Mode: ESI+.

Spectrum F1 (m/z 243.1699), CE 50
70.0650 (27) (C4H8N+ loss of C8H15NO3) | 84.0808 (48) (C5H10N+ loss of C7H13NO3) | 86.0964 (33) (C5H12N+ loss of C7H11NO3) | 98.0604 (37) (C5H8NO+ loss of C7H15NO2) | 98.0962 (100) (C6H12N+ loss of C6H11NO3) | 125.9688 (13) | 236.9826 (13).
What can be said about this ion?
Ion formula C12H23N2O3+; adduct and structure open. tR 18.7 min.

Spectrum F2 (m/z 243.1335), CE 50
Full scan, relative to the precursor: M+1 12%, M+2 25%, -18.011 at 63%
70.0648 (27) (C4H8N+ loss of C7H11NO4) | 84.0444 (44) (C4H6NO+ loss of C7H13NO3) | 84.0806 (64) (C5H10N+ loss of C6H9NO4) | 86.0965 (32) (C5H12N+ loss of C6H7NO4) | 98.0600 (58) (C5H8NO+ loss of C6H11NO3) | 98.0961 (100) (C6H12N+ loss of C5H7NO4) | 205.7664 (14).
Identity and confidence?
Ion formula C11H19N2O4+; adduct and structure open. tR 18.7 min.

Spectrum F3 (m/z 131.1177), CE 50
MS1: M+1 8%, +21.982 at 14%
41.0386 (17) | 46.0287 (21) (CH4NO+ loss of C5H11N) | 58.0288 (27) (C2H4NO+ loss of C4H11N) | 69.0697 (55) (C5H9+ loss of CH6N2O) | 72.0807 (10) (C4H10N+ loss of C2H5NO) | 84.0806 (14) (C5H10N+ loss of CH5NO) | 85.0844 (18) | 86.0596 (14) | 86.0963 (100) (C5H12N+ loss of CH3NO) | 103.0542 (29) | 114.0912 (59) (C6H12NO+ loss of NH3) | 131.1179 (25) (precursor).
Identity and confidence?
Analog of C3 1 N-Acyl Cadaverine (C=CC(=O)NCCCCCN); mass difference -26.0157, -C2H2. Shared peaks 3, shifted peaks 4. Ion C6H15N2O+, neutral C6H14N2O. The scaffold is a hypothesis. tR 18.7 min.

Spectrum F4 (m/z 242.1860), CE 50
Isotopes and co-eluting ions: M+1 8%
84.0806 (78) (C5H10N+ loss of C7H14N2O2) | 85.0398 (22) (C3H5N2O+ loss of C9H19NO) | 86.0966 (49) (C5H12N+ loss of C7H12N2O2) | 106.9119 (16) | 112.0760 (28) (C6H10NO+ loss of C6H14N2O) | 113.1071 (36) (C6H13N2+ loss of C6H11NO2) | 141.1025 (34) (C7H13N2O+ loss of C5H11NO) | 197.1671 (36) | 217.1907 (14) | 225.1600 (100) (C12H21N2O2+ loss of NH3) | 242.1865 (22) (precursor).
Which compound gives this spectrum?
Ion C12H24N3O2+, likely [M+H]+ of C12H23N3O2; structure open. tR 18.7 min.
Possible structures for C12H23N3O2 [M+H]+ (probability): 3-(4-aminobutyl)-6-(2-methylpropyl)piperazine-2,5-dione, CC(C)CC1NC(=O)C(CCCCN)NC1=O: 0.34; 3-(4-aminobutyl)-6-[(2S)-butan-2-yl]piperazine-2,5-dione, CCC(C)C1NC(=O)C(CCCCN)NC1=O (in silico): 0.12; other: 0.54

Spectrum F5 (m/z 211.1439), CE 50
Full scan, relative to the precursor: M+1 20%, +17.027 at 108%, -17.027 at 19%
70.0650 (99) (C4H8N+ loss of C7H11NO2) | 72.0808 (17) (C4H10N+ loss of C7H9NO2) | 84.0441 (22) (C4H6NO+ loss of C7H13NO) | 98.0600 (100) (C5H8NO+ loss of C6H11NO) | 111.0553 (17) (C5H7N2O+ loss of C6H12O) | 211.1442 (23) (precursor).
Identity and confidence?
Ion formula C11H19N2O2+; adduct and structure open. tR 18.7 min.

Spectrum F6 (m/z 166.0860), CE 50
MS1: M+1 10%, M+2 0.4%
103.0541 (14) (C8H7+ loss of CH5NO2) | 120.0806 (100) (C8H10N+ loss of CH2O2).
What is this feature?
Level 2: Phenylalanine | C9H11NO2 | [M+H]+ | NC(Cc1ccccc1)C(=O)O Regioisomers cannot be ruled out by MS2. tR 18.7 min.

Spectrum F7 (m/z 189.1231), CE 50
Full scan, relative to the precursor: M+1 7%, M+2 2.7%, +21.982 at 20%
44.0494 (43) (C2H6N+ loss of C6H11NO3) | 62.9642 (23) | 72.0806 (27) (C4H10N+ loss of C4H7NO3) | 86.0966 (100) (C5H12N+ loss of C3H5NO3) | 134.0448 (25) | 176.7926 (22).
Best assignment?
Ion formula C8H17N2O3+; adduct and structure open. May be an in-source fragment. tR 18.7 min.

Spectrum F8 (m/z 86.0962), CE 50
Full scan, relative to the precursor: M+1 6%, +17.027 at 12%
41.0385 (6) (C3H5+ loss of C2H7N) | 42.0337 (1) (C2H4N+ loss of C3H8) | 43.0541 (5) (C3H7+ loss of C2H5N) | 44.0494 (19) (C2H6N+ loss of C3H6) | 57.0572 (1) | 69.0334 (1) | 69.0698 (10) (C5H9+ loss of NH3) | 86.0963 (100) (precursor).
What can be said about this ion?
Ion formula C5H12N+; adduct and structure open. May be an in-source fragment. tR 18.7 min.

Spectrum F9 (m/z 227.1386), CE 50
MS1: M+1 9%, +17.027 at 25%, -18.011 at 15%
68.0496 (43) (C4H6N+ loss of C7H13NO3) | 70.0651 (100) (C4H8N+ loss of C7H11NO3) | 72.0808 (44) (C4H10N+ loss of C7H9NO3) | 82.0653 (55) (C5H8N+ loss of C6H11NO3) | 86.0966 (56) (C5H12N+ loss of C6H7NO3) | 124.1118 (55) (C8H14N+ loss of C3H5NO3) | 153.1384 (48) (C9H17N2+ loss of C2H2O3) | 176.0205 (43) | 181.1342 (98) (C10H17N2O+ loss of CH2O2).
What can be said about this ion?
Ion C11H19N2O3+, likely [M+H]+ of C11H18N2O3; structure open. tR 18.7 min.

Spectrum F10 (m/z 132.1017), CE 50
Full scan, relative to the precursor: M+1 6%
44.0493 (12) (C2H6N+ loss of C4H8O2) | 56.0494 (4) | 57.0333 (13) | 69.0698 (5) (C5H9+ loss of CH5NO2) | 86.0963 (100) (C5H12N+ loss of CH2O2).
Which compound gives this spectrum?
Level 3: C6H13NO2 | [M+H]+ | Leucine or isomer | CC(C)CC(N)C(=O)O The spectrum does not separate it from Norleucine (CCCCC(N)C(=O)O). tR 18.7 min.

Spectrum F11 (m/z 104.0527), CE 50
56.0494 (100) (C3H6N+ loss of CH4S) | 57.0334 (4) | 58.0651 (11) (C3H8N+ loss of CH2S) | 61.0106 (58) (C2H5S+ loss of C2H5N) | 93.8703 (4).
Best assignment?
Ion formula C4H10NS+; adduct and structure open. May be an in-source fragment. tR 18.7 min.

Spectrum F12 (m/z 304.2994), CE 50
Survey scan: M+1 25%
58.0650 (37) (C3H8N+) | 91.0541 (100) (C7H7+) | 212.2369 (22) (C14H30N+ loss of C7H8) | 304.2996 (39) (precursor).
Annotation?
[M]+ of C21H38N: Benzododecinium, CCCCCCCCCCCC[N+](C)(C)Cc1ccccc1, or an isomer much like it. tR 18.7 min.
Possible structures for C21H38N [M]+ (probability): Benzododecinium, CCCCCCCCCCCC[N+](C)(C)Cc1ccccc1: 0.97; other: 0.03

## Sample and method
Source: Escherichia coli
MS platform: Thermo Orbitrap Exploris 240
Material: culture supernatant
Time: 4 h
Treatment: untreated growth control
Strain: clinical isolate
Title: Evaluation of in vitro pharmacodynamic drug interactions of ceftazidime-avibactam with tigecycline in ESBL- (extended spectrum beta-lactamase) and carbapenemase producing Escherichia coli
